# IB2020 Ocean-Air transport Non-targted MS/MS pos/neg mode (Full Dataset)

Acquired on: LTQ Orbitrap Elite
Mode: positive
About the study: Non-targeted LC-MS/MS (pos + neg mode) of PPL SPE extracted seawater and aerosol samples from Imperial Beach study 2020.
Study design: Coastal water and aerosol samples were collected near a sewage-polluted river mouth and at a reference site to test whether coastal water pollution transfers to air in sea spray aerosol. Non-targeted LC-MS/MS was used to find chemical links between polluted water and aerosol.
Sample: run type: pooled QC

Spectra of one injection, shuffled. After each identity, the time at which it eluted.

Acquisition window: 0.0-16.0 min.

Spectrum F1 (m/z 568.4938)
81.069 30
83.085 43 C6H11+
90.054 999 C3H8NO2+
95.085 36
97.101 49 C7H13+
111.116 38
121.100 63 C9H13+
123.116 35
135.116 65 C10H15+
219.210 97 C16H27+
237.220 185 C16H29O+
266.247 105 C17H32NO+
294.242 50 C18H32NO2+
326.268 535 C19H36NO3+
340.283 37
344.278 97 C19H38NO4+
-> Ion formula C34H66NO5+; adduct and structure open. RT 634 s.

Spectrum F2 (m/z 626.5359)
90.054 999 C3H8NO2+
95.085 42 C7H11+
97.101 44 C7H13+
121.101 48 C9H13+
135.116 54 C10H15+
149.132 34
233.226 104 C17H29+
251.236 61 C17H31O+
280.262 126 C18H34NO+
283.262 176 C18H35O2+
308.257 48 C19H34NO2+
340.283 518 C20H38NO3+
358.294 51 C20H40NO4+
370.330 50 C22H44NO3+
-> Ion formula probably C37H72NO6+. Likely class: Carboxylic acids and derivatives. RT 630 s.

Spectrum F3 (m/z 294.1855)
58.063 140
58.065 999 C3H8N+
205.101 79 C16H13+ (C4H11NO lost)
249.128 45
294.185 969 C20H24NO+ precursor
-> Ion formula C20H24NO+; adduct and structure open. RT 357 s.

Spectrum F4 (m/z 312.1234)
266.080 200 C16H12NO3+ (C2H6O lost)
284.091 999 C16H14NO4+ (C2H4 lost)
312.122 401 C18H18NO4+ precursor
-> C18H18NO4+; most likely C18H17NO4 as [M+H]+. No structure assigned. RT 396 s.

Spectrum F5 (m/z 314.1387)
268.096 430 C16H14NO3+ (C2H6O lost)
269.099 56
286.107 999 C16H16NO4+ (C2H4 lost)
287.110 135
-> Coumarin 314, CCOC(=O)c1cc2cc3c4c(c2oc1=O)CCCN4CCC3; C18H19NO4, [M+H]+. No standard was run. RT 502 s.
Chance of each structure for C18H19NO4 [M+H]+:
Coumarin 314, CCOC(=O)c1cc2cc3c4c(c2oc1=O)CCCN4CCC3, p=92%
none of these, p=8%

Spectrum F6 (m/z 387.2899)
54.898 38
59.986 38
67.930 45
97.995 39
100.857 40
111.903 45
115.075 48 C6H11O2+
116.140 43
145.963 49
159.116 51 C12H15+
213.163 87 C16H21+ (C9H18O3 lost)
227.142 85 C16H19O+ (C9H20O2 lost)
242.196 49
313.103 104
319.240 87 C24H31+ (CH8O3 lost)
337.250 211 C24H33O+ (CH6O2 lost)
341.283 48
344.177 51
347.387 47
355.260 150
369.277 999 C25H37O2+ (H2O lost)
387.293 384
-> Ion formula C25H39O3+; adduct and structure open. Likely class: Steroids and steroid derivatives. RT 530 s.

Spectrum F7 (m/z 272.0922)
172.111 18
176.107 25
188.107 28
200.106 284 C13H14NO+ (C2O3 lost)
202.085 36 C12H12NO2+ (C3H2O2 lost)
204.101 53
216.101 43 C13H14NO2+ (C2O2 lost)
228.101 500 C14H14NO2+ (CO2 lost)
244.096 124 C14H14NO3+ (CO lost)
254.080 22 C15H12NO3+ (H2O lost)
262.106 27
272.091 999 C15H14NO4+ precursor
-> Ion formula C15H14NO4+; adduct and structure open. RT 381 s.

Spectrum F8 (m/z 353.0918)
108.044 18 C6H6NO+
134.060 35 C8H8NO+ (*c1ccc(NC(C)=O)cc1)
150.055 9 C8H8NO2+
152.070 9
154.061 12 C6H8N3O2+ (*Nc1nc(OC)cc(OC)n1)
155.068 82 C6H9N3O2+•
156.076 156 C6H10N3O2+ (*Nc1nc(OC)cc(OC)n1)
164.070 7 C9H10NO2+ (C5H7N3O3S lost)
170.056 6
198.021 148 C8H8NO3S+ (*S(=O)(=O)c1ccc(NC(C)=O)cc1)
212.037 17 C9H10NO3S+ (C5H7N3O2 lost)
216.032 6
218.022 32 C6H8N3O4S+ (*S(=O)(=O)Nc1nc(OC)cc(OC)n1)
236.033 13
257.103 14 C13H13N4O2+ (CH4O3S lost)
287.113 112 C14H15N4O3+ (H2O2S lost)
321.065 36 C13H13N4O4S+ (CH4O lost)
353.091 999 C14H17N4O5S+ precursor
-> Level 2: N4-Acetylsulfadimethoxine | C14H16N4O5S | [M+H]+ | c1(OC)cc(OC)nc(NS(=O)(=O)c2ccc(NC(C)=O)cc2)n1 A positional isomer or stereoisomer could give the same spectrum. RT 323 s.
